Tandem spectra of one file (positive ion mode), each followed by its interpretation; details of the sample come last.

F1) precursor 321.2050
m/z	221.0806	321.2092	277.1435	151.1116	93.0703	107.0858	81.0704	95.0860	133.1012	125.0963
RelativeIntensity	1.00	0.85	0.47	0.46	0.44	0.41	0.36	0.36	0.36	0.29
assignment	-	C19H29O4+ (precursor)	-	C10H15O+	C7H9+	C8H11+	C6H9+	C7H11+	-	-
-> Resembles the [M+H-H2O]+ spectrum of FA 18:3;O2 (m/z 293.2111); the precursor differs by +CO. That gives C19H29O4+. The scaffold is a hypothesis. It comes off at 276 s.

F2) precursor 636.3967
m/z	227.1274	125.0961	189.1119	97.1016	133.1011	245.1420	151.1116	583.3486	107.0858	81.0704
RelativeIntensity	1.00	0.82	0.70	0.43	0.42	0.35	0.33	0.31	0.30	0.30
assignment	C12H19O4+	-	C9H17O4+	C7H13+	-	C15H19NO2+•	C10H15O+	C31H51O10+	C8H11+	C6H9+
-> Composition C31H58NO12+; not identified further. It comes off at 279 s.

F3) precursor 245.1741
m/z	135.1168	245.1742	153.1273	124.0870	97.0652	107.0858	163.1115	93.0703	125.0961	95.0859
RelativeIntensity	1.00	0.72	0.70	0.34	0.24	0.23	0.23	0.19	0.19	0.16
assignment	C10H15+	C13H25O4+ (precursor)	C10H17O+	-	C6H9O+	C8H11+	C11H15O+	C7H9+	-	C7H11+
-> Likely formula C13H24O4 ([M+H]+, ion C13H25O4+). It comes off at 289 s.

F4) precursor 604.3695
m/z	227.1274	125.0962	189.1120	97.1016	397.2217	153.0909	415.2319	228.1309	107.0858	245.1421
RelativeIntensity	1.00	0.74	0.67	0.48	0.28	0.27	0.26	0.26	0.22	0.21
assignment	C12H19O4+	-	C9H17O4+	C7H13+	C21H33O7+	-	C21H35O8+	-	C8H11+	C15H19NO2+•
-> Composition C30H54NO11+; not identified further. It comes off at 291 s.

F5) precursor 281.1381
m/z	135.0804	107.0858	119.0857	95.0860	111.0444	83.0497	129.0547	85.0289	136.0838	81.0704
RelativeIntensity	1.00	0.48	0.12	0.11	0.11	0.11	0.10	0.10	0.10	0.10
assignment	-	C8H11+	C9H11+	C7H11+	C6H7O2+	C5H7O+	C6H9O3+	C4H5O2+	-	C6H9+
-> Composition C15H21O5+; not identified further. It comes off at 294 s.
Structure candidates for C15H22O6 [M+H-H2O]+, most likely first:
0.09 Cc1ccc(C2OC(CO)C(O)C(C(O)CO)O2)cc1C
0.05 Cc1ccc(C2OCC(O)C(C(O)C(O)CO)O2)c(C)c1
0.86 other

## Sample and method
Listed for the study as a whole: Homo sapiens, environmental samples
Instrument: Orbitrap (Q-Exactive)
Preparation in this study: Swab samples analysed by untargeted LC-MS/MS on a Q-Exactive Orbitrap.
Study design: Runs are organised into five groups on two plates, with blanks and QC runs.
Sample metadata: material: swab
MassIVE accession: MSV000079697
